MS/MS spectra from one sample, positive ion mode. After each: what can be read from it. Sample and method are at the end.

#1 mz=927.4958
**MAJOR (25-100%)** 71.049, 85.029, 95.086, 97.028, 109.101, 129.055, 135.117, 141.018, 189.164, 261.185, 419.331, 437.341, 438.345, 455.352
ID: Composition C47H75O18+; not identified further. (p = 0.99). tR 3.8 min.
Peaks:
  m/z 455.352 C30H47O3+
  m/z 437.341 C30H45O2+
  m/z 419.331 C30H43O+
  m/z 261.185 C17H25O2+
  m/z 189.164 C14H21+
  m/z 141.018 C6H5O4+
  m/z 135.117 C10H15+
  m/z 129.055 C6H9O3+
  m/z 109.101 C8H13+
  m/z 97.028 C5H5O2+
  m/z 95.086 C7H11+
  m/z 85.029 C4H5O2+
  m/z 71.049 C4H7O+

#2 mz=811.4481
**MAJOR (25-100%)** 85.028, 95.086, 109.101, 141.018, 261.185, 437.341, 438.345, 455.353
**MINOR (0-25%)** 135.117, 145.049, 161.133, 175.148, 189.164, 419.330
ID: [M+H]+ of C42H66O15: Spinasaponin B, CC1(C)CCC2(C(=O)O)CCC3(C)C(=CCC4C5(C)CCC(OC6OC(C(=O)O)C(O)C(OC7OC(CO)C(O)C(O)C7O)C6O)C(C)(CO)C5CCC43C)C2C1, or an isomer much like it. Likely class: Prenol lipids. (p = 0.91). tR 3.9 min.
Peaks:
  m/z 455.353 C30H47O3+
  m/z 437.341 C30H45O2+
  m/z 419.330 C30H43O+
  m/z 261.185 C17H25O2+
  m/z 189.164 C14H21+
  m/z 175.148 C13H19+
  m/z 161.133 C12H17+
  m/z 145.049 C6H9O4+
  m/z 141.018 C6H5O4+
  m/z 135.117 C10H15+
  m/z 109.101 C8H13+
  m/z 95.086 C7H11+
  m/z 85.028 C4H5O2+

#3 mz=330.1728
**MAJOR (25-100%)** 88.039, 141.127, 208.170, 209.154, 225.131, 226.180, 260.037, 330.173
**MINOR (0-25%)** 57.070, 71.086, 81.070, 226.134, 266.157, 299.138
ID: Composition C16H28NO4S+; not identified further. (p = 0.99). tR 3.9 min.
Peaks:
  m/z 330.173 C16H28NO4S+ precursor
  m/z 266.157 C15H24NOS+ loss of CH2O2 + H2O
  m/z 226.180 C13H24NO2+
  m/z 225.131 C13H21OS+
  m/z 209.154 C13H21O2+
  m/z 208.170 C13H22NO+
  m/z 141.127 C9H17O+
  m/z 88.039 C3H6NO2+
  m/z 81.070 C6H9+
  m/z 71.086 C5H11+
  m/z 57.070 C4H9+

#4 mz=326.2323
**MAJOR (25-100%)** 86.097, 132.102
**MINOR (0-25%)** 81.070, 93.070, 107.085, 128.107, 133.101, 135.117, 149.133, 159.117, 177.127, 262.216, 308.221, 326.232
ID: Likely formula C18H31NO4 ([M+H]+, ion C18H32NO4+). Likely class: Carboxylic acids and derivatives. (p = 0.70). tR 3.9 min.
Possible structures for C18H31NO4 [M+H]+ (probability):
  N-<9,10-dihydrojasmonoyl>-(S)-isoleucine, CCCCCC1C(=O)CCC1CC(=O)NC(C(=O)O)C(C)CC: 0.21
  other: 0.79
Peaks:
  m/z 326.232 C18H32NO4+ precursor
  m/z 308.221 C18H30NO3+ loss of H2O
  m/z 262.216 C17H28NO+ loss of CH2O2 + H2O
  m/z 177.127 C12H17O+
  m/z 159.117 C12H15+
  m/z 149.133 C11H17+
  m/z 135.117 C10H15+
  m/z 133.101 C10H13+
  m/z 132.102 C6H14NO2+
  m/z 128.107 C7H14NO+
  m/z 107.085 C8H11+
  m/z 93.070 C7H9+
  m/z 86.097 C5H12N+
  m/z 81.070 C6H9+

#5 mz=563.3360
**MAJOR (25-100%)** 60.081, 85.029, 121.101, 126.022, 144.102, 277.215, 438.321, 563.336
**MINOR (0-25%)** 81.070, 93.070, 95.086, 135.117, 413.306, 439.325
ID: Likely formula C27H50N2O8S ([M+H]+, ion C27H51N2O8S+). (p = 0.95). tR 4.0 min.
Possible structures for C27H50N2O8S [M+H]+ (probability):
  C[N+](C)(C)CC(CC(=O)[O-])OC(=O)CCCCCCCC=CCCCCCCCC(=O)NCCS(=O)(=O)O (in silico): 0.19
  other: 0.81
Peaks:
  m/z 563.336 C27H51N2O8S+ precursor
  m/z 438.321 C25H44NO5+
  m/z 277.215 C18H29O2+
  m/z 144.102 C7H14NO2+
  m/z 135.117 C10H15+
  m/z 126.022 C2H8NO3S+
  m/z 121.101 C9H13+
  m/z 95.086 C7H11+
  m/z 93.070 C7H9+
  m/z 85.029 C4H5O2+
  m/z 81.070 C6H9+
  m/z 60.081 C3H10N+

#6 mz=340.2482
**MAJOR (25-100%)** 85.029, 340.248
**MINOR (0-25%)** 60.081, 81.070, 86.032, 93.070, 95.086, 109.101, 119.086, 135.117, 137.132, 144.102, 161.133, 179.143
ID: acylcarnitine; CAR 12:2; C19H33NO4; [M+H]+. The chain is known only by its carbons and double bonds. tR 4.0 min.
Peaks:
  m/z 340.248 C19H34NO4+ precursor
  m/z 179.143 C12H19O+
  m/z 161.133 C12H17+
  m/z 137.132 C10H17+
  m/z 119.086 C9H11+
  m/z 95.086 C7H11+
  m/z 85.029 C4H5O2+
  m/z 81.070 C6H9+
  m/z 60.081 C3H10N+

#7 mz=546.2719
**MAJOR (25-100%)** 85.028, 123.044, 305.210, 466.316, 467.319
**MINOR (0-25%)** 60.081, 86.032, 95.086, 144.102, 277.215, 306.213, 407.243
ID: Likely formula C26H43NO9S ([M+H]+, ion C26H44NO9S+). (p = 0.96). tR 4.1 min.
Possible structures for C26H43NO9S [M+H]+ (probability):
  C[N+](C)(C)CC(CC(=O)[O-])OC(=O)CCCCCCCCCCCCc1cc(O)cc(OS(=O)(=O)O)c1 (in silico): 0.22
  other: 0.78
Peaks:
  m/z 466.316 C26H44NO6+ loss of SO3
  m/z 407.243 C23H35O6+
  m/z 305.210 C19H29O3+
  m/z 144.102 C7H14NO2+
  m/z 123.044 C7H7O2+
  m/z 85.028 C4H5O2+
  m/z 60.081 C3H10N+

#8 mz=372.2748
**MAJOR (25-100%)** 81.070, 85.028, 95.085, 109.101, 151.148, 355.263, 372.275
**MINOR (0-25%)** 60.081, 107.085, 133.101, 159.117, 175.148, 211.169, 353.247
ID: Composition C20H38NO5+; not identified further. (p = 0.94). tR 4.1 min.
Peaks:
  m/z 372.275 C20H38NO5+ precursor
  m/z 211.169 C13H23O2+
  m/z 175.148 C13H19+
  m/z 159.117 C12H15+
  m/z 151.148 C11H19+
  m/z 133.101 C10H13+
  m/z 109.101 C8H13+
  m/z 107.085 C8H11+
  m/z 95.085 C7H11+
  m/z 85.028 C4H5O2+
  m/z 81.070 C6H9+
  m/z 60.081 C3H10N+

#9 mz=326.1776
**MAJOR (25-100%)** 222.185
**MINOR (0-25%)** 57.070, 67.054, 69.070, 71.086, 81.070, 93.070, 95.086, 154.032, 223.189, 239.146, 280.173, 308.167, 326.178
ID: Composition C17H28NO3S+; not identified further. (p = 0.98). tR 4.2 min.
Peaks:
  m/z 326.178 C17H28NO3S+ precursor
  m/z 308.167 C17H26NO2S+ loss of H2O
  m/z 280.173 C16H26NOS+ loss of CH2O2
  m/z 239.146 C14H23OS+ loss of C3H5NO2
  m/z 222.185 C14H24NO+
  m/z 154.032 C7H8NOS+
  m/z 95.086 C7H11+
  m/z 93.070 C7H9+
  m/z 81.070 C6H9+
  m/z 71.086 C5H11+
  m/z 69.070 C5H9+
  m/z 67.054 C5H7+
  m/z 57.070 C4H9+

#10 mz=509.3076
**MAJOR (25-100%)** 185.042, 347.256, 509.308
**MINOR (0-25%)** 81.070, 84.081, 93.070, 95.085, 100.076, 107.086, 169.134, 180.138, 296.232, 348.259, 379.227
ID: Likely formula C26H46O8 ([M+Na]+, ion C26H46NaO8+). (p = 0.93). tR 4.2 min.
Peaks:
  m/z 509.308 C26H46NaO8+ precursor
  m/z 347.256 C20H36NaO3+
  m/z 185.042 C6H10NaO5+
  m/z 107.086 C8H11+
  m/z 95.085 C7H11+
  m/z 93.070 C7H9+
  m/z 81.070 C6H9+

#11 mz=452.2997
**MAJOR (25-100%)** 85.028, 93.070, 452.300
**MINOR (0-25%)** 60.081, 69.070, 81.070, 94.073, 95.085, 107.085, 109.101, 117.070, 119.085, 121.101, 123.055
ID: Level 3: CAR 18:4;O2 | C25H41NO6 | [M+H]+. tR 4.2 min.
Peaks:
  m/z 452.300 C25H42NO6+ precursor
  m/z 121.101 C9H13+
  m/z 119.085 C9H11+
  m/z 117.070 C9H9+
  m/z 109.101 C8H13+
  m/z 107.085 C8H11+
  m/z 95.085 C7H11+
  m/z 93.070 C7H9+
  m/z 85.028 C4H5O2+
  m/z 81.070 C6H9+
  m/z 69.070 C5H9+
  m/z 60.081 C3H10N+

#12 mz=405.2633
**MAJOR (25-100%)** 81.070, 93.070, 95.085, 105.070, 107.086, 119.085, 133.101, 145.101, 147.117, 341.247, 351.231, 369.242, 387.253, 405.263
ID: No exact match. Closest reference: cholic acid, CC(CCC(=O)O)C1CCC2C3C(O)CC4CC(O)CCC4(C)C3CC(O)C12C ([M+H-H2O]+ 391.2843), shifted by +13.9793 (+O -H2). 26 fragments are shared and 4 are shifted. That gives C24H37O5+. The link is tentative. tR 4.2 min.
Peaks:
  m/z 405.263 C24H37O5+ precursor
  m/z 387.253 C24H35O4+ loss of H2O
  m/z 369.242 C24H33O3+ loss of 2 H2O
  m/z 351.231 C24H31O2+ loss of 3 H2O
  m/z 147.117 C11H15+
  m/z 145.101 C11H13+
  m/z 133.101 C10H13+
  m/z 119.085 C9H11+
  m/z 107.086 C8H11+
  m/z 105.070 C8H9+
  m/z 95.085 C7H11+
  m/z 93.070 C7H9+
  m/z 81.070 C6H9+

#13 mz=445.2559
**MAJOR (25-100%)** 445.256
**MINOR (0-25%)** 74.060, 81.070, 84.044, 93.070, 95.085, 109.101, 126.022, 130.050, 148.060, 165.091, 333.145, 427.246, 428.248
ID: Likely formula C24H38O6 ([M+Na]+, ion C24H38NaO6+). (p = 0.94). tR 4.2 min.
Peaks:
  m/z 445.256 C24H38NaO6+ precursor
  m/z 427.246 C24H36NaO5+ loss of H2O
  m/z 165.091 C10H13O2+
  m/z 109.101 C8H13+
  m/z 95.085 C7H11+
  m/z 93.070 C7H9+
  m/z 81.070 C6H9+

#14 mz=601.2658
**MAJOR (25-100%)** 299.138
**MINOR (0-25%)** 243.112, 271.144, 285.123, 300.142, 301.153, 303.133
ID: Composition C33H37N4O7+; not identified further. Likely class: Tetrapyrroles and derivatives. (p = 0.95). tR 4.2 min.
Peaks:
  m/z 303.133 C16H19N2O4+
  m/z 299.138 C17H19N2O3+
  m/z 285.123 C16H17N2O3+
  m/z 243.112 C14H15N2O2+

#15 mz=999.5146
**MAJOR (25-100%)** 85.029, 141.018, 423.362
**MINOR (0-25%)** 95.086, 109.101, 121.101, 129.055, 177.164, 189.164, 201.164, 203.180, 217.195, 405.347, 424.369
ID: Composition C50H79O20+; not identified further. (p = 0.97). tR 4.2 min.
Peaks:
  m/z 424.369 C30H48O+•
  m/z 423.362 C30H47O+
  m/z 217.195 C16H25+
  m/z 203.180 C15H23+
  m/z 201.164 C15H21+
  m/z 189.164 C14H21+
  m/z 177.164 C13H21+
  m/z 141.018 C6H5O4+
  m/z 129.055 C6H9O3+
  m/z 121.101 C9H13+
  m/z 109.101 C8H13+
  m/z 95.086 C7H11+
  m/z 85.029 C4H5O2+

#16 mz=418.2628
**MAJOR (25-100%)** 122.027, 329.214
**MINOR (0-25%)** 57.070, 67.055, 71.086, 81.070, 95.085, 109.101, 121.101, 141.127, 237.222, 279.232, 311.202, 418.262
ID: Likely formula C21H39NO5S ([M+H]+, ion C21H40NO5S+). (p = 0.93). tR 4.2 min.
Peaks:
  m/z 418.262 C21H40NO5S+ precursor
  m/z 329.214 C18H33O3S+ loss of C3H7NO2
  m/z 279.232 C18H31O2+
  m/z 237.222 C16H29O+
  m/z 141.127 C9H17O+
  m/z 122.027 C3H8NO2S+
  m/z 121.101 C9H13+
  m/z 109.101 C8H13+
  m/z 95.085 C7H11+
  m/z 81.070 C6H9+
  m/z 71.086 C5H11+
  m/z 67.055 C5H7+
  m/z 57.070 C4H9+

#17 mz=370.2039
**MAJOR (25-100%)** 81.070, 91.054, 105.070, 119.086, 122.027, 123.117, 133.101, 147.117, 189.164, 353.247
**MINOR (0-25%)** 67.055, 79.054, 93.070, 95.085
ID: Likely formula C19H31NO4S ([M+H]+, ion C19H32NO4S+). (p = 0.91). tR 4.3 min.
Possible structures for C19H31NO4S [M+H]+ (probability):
  CCCCCCCC=CC=CC=CC(CC(=O)O)SCC(N)C(=O)O (in silico): 0.14
  other: 0.86
Peaks:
  m/z 189.164 C14H21+
  m/z 147.117 C11H15+
  m/z 133.101 C10H13+
  m/z 123.117 C9H15+
  m/z 122.027 C3H8NO2S+
  m/z 119.086 C9H11+
  m/z 105.070 C8H9+
  m/z 95.085 C7H11+
  m/z 93.070 C7H9+
  m/z 91.054 C7H7+
  m/z 81.070 C6H9+
  m/z 79.054 C6H7+
  m/z 67.055 C5H7+

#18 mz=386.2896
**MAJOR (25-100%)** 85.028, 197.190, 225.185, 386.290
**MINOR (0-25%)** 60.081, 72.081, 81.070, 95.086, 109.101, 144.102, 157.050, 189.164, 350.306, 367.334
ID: Level 3: CAR 14:1;O | C21H39NO5 | [M+H]+. The places of the oxygens and of any double bond are not determined. tR 4.3 min.
Peaks:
  m/z 386.290 C21H40NO5+ precursor
  m/z 225.185 C14H25O2+
  m/z 197.190 C13H25O+
  m/z 189.164 C14H21+
  m/z 157.050 C7H9O4+
  m/z 144.102 C7H14NO2+
  m/z 109.101 C8H13+
  m/z 95.086 C7H11+
  m/z 85.028 C4H5O2+
  m/z 81.070 C6H9+
  m/z 72.081 C4H10N+
  m/z 60.081 C3H10N+

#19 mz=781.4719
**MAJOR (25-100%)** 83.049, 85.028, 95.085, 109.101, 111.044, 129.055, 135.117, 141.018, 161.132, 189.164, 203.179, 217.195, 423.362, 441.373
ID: Likely formula C42H68O13 ([M+H]+, ion C42H69O13+). (p = 0.91). tR 4.3 min.
Peaks:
  m/z 441.373 C30H49O2+
  m/z 423.362 C30H47O+
  m/z 217.195 C16H25+
  m/z 203.179 C15H23+
  m/z 189.164 C14H21+
  m/z 161.132 C12H17+
  m/z 141.018 C6H5O4+
  m/z 135.117 C10H15+
  m/z 129.055 C6H9O3+
  m/z 111.044 C6H7O2+
  m/z 109.101 C8H13+
  m/z 95.085 C7H11+
  m/z 85.028 C4H5O2+
  m/z 83.049 C5H7O+

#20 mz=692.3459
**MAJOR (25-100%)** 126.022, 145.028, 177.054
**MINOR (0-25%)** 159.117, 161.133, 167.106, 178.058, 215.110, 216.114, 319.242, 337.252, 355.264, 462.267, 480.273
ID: Likely formula C36H53NO10S ([M+H]+, ion C36H54NO10S+). (p = 0.92). tR 4.4 min.
Peaks:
  m/z 355.264 C24H35O2+
  m/z 337.252 C24H33O+
  m/z 319.242 C24H31+
  m/z 215.110 C11H19O2S+
  m/z 177.054 C10H9O3+
  m/z 167.106 C10H15O2+
  m/z 161.133 C12H17+
  m/z 159.117 C12H15+
  m/z 145.028 C9H5O2+
  m/z 126.022 C2H8NO3S+

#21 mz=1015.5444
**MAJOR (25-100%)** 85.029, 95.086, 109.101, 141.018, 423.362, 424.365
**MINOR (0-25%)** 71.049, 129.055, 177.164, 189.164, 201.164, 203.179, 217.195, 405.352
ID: Composition C51H83O20+; not identified further. (p = 0.97). tR 4.4 min.
Peaks:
  m/z 423.362 C30H47O+
  m/z 405.352 C30H45+
  m/z 217.195 C16H25+
  m/z 203.179 C15H23+
  m/z 201.164 C15H21+
  m/z 189.164 C14H21+
  m/z 177.164 C13H21+
  m/z 141.018 C6H5O4+
  m/z 129.055 C6H9O3+
  m/z 109.101 C8H13+
  m/z 95.086 C7H11+
  m/z 85.029 C4H5O2+
  m/z 71.049 C4H7O+

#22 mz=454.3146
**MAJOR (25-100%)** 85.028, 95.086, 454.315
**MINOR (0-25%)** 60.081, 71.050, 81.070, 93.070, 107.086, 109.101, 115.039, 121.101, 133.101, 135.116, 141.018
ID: Fragments are those of a acylcarnitine. Mass fits CAR 18:3;O2, C25H43NO6, as [M+H]+. Only the carbons, unsaturation and extra oxygens of the chain are known. tR 4.4 min.
Peaks:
  m/z 454.315 C25H44NO6+ precursor
  m/z 141.018 C6H5O4+
  m/z 135.116 C10H15+
  m/z 133.101 C10H13+
  m/z 121.101 C9H13+
  m/z 115.039 C5H7O3+
  m/z 109.101 C8H13+
  m/z 107.086 C8H11+
  m/z 95.086 C7H11+
  m/z 93.070 C7H9+
  m/z 85.028 C4H5O2+
  m/z 81.070 C6H9+
  m/z 71.050 C4H7O+
  m/z 60.081 C3H10N+

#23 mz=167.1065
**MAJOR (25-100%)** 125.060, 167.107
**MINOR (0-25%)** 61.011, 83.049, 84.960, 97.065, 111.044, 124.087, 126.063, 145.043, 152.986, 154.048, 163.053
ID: Likely formula C10H14O2 ([M+H]+, ion C10H15O2+). (p = 0.92). tR 4.4 min.
Possible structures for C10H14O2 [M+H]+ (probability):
  2-methoxy-4-prop-2-enylcyclohexa-1,3-dien-1-ol, C=CCC1=CC(OC)=C(O)CC1: 0.19
  Thymohydroquinone, Cc1cc(O)c(C(C)C)cc1O: 0.05
  2,3-bis(prop-2-enoxy)buta-1,3-diene, C=CCOC(=C)C(=C)OCC=C: 0.03
  other: 0.73
Peaks:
  m/z 167.107 C10H15O2+ precursor
  m/z 125.060 C7H9O2+ loss of C3H6
  m/z 111.044 C6H7O2+ loss of C4H8

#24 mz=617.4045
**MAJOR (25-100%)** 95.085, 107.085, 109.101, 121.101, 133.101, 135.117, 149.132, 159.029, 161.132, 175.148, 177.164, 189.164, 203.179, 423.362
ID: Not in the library, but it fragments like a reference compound (CC(=O)OCC1(C)C(OC(C)=O)CCC2(C)CC3CCC4C(=CC(=O)C5C(C)(C)C(OC(C)=O)CCC45C)CC3(C)CC21) offset by +18.0106 = +H2O. (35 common, 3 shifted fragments) That gives C36H57O8+. Reads as water added: a hydrated form, or a less dehydrated ion of the same compound. tR 4.4 min.
Peaks:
  m/z 423.362 C30H47O+
  m/z 203.179 C15H23+
  m/z 189.164 C14H21+
  m/z 177.164 C13H21+
  m/z 175.148 C13H19+
  m/z 161.132 C12H17+
  m/z 159.029 C6H7O5+
  m/z 149.132 C11H17+
  m/z 135.117 C10H15+
  m/z 133.101 C10H13+
  m/z 121.101 C9H13+
  m/z 109.101 C8H13+
  m/z 107.085 C8H11+
  m/z 95.085 C7H11+

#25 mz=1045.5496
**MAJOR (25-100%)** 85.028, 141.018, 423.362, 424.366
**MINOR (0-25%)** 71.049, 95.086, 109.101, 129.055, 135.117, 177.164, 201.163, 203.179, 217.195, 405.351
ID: Composition C52H85O21+; not identified further. (p = 1.00). tR 4.5 min.
Peaks:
  m/z 423.362 C30H47O+
  m/z 405.351 C30H45+
  m/z 217.195 C16H25+
  m/z 203.179 C15H23+
  m/z 201.163 C15H21+
  m/z 177.164 C13H21+
  m/z 141.018 C6H5O4+
  m/z 135.117 C10H15+
  m/z 129.055 C6H9O3+
  m/z 109.101 C8H13+
  m/z 95.086 C7H11+
  m/z 85.028 C4H5O2+
  m/z 71.049 C4H7O+

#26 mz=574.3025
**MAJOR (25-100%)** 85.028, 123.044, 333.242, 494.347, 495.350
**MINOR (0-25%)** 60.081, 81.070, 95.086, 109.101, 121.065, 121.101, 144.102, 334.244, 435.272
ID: Likely formula C28H47NO9S ([M+H]+, ion C28H48NO9S+). (p = 0.96). tR 4.5 min.
Possible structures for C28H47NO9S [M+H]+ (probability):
  C[N+](C)(C)CC(CC(=O)[O-])OC(=O)CCCCCCCCCCCCCCc1cc(O)cc(OS(=O)(=O)O)c1 (in silico): 0.22
  other: 0.78
Peaks:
  m/z 494.347 C28H48NO6+ loss of SO3
  m/z 435.272 C25H39O6+
  m/z 333.242 C21H33O3+
  m/z 144.102 C7H14NO2+
  m/z 123.044 C7H7O2+
  m/z 121.101 C9H13+
  m/z 121.065 C8H9O+
  m/z 109.101 C8H13+
  m/z 95.086 C7H11+
  m/z 85.028 C4H5O2+
  m/z 81.070 C6H9+
  m/z 60.081 C3H10N+

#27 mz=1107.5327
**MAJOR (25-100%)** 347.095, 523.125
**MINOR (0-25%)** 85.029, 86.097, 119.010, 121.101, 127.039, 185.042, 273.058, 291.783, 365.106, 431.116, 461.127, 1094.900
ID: Likely formula C54H84O22 ([M+Na]+, ion C54H84NaO22+). Likely class: Prenol lipids. (p = 0.97). tR 4.5 min.
Peaks:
  m/z 431.116 C16H24NaO12+
  m/z 347.095 C12H20NaO10+
  m/z 273.058 C9H14NaO8+
  m/z 185.042 C6H10NaO5+
  m/z 127.039 C6H7O3+
  m/z 121.101 C9H13+
  m/z 119.010 C5H4NaO2+
  m/z 85.029 C4H5O2+

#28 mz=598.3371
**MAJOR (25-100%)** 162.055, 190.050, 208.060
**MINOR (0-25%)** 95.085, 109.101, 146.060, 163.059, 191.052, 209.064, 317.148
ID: No confident match or formula. tR 4.5 min.

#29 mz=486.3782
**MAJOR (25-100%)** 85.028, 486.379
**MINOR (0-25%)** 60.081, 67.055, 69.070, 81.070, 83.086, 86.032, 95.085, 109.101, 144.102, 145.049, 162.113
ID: CAR 20:1;O2, C27H51NO6, [M+H]+; acylcarnitine by its class-specific fragments. The places of the oxygens and of any double bond are not determined. tR 4.6 min.
Peaks:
  m/z 486.379 C27H52NO6+ precursor
  m/z 145.049 C6H9O4+
  m/z 144.102 C7H14NO2+
  m/z 109.101 C8H13+
  m/z 95.085 C7H11+
  m/z 85.028 C4H5O2+
  m/z 81.070 C6H9+
  m/z 69.070 C5H9+
  m/z 60.081 C3H10N+

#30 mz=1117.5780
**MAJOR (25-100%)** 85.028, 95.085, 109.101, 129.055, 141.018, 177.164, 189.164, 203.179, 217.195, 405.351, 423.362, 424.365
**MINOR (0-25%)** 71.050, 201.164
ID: Composition C55H89O23+; not identified further. (p = 0.99). tR 4.6 min.
Peaks:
  m/z 423.362 C30H47O+
  m/z 405.351 C30H45+
  m/z 217.195 C16H25+
  m/z 203.179 C15H23+
  m/z 201.164 C15H21+
  m/z 189.164 C14H21+
  m/z 177.164 C13H21+
  m/z 141.018 C6H5O4+
  m/z 129.055 C6H9O3+
  m/z 109.101 C8H13+
  m/z 95.085 C7H11+
  m/z 85.028 C4H5O2+
  m/z 71.050 C4H7O+

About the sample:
Sample origin: Mus musculus
MS platform: Q Exactive
Preparation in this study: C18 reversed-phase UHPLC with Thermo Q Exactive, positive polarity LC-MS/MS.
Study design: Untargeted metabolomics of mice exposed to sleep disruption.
Treatment: sleep disruption (group not specified)
Method: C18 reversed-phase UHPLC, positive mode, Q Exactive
Strain: C57BL/6N
Project: ONR MouseStudy
Accession: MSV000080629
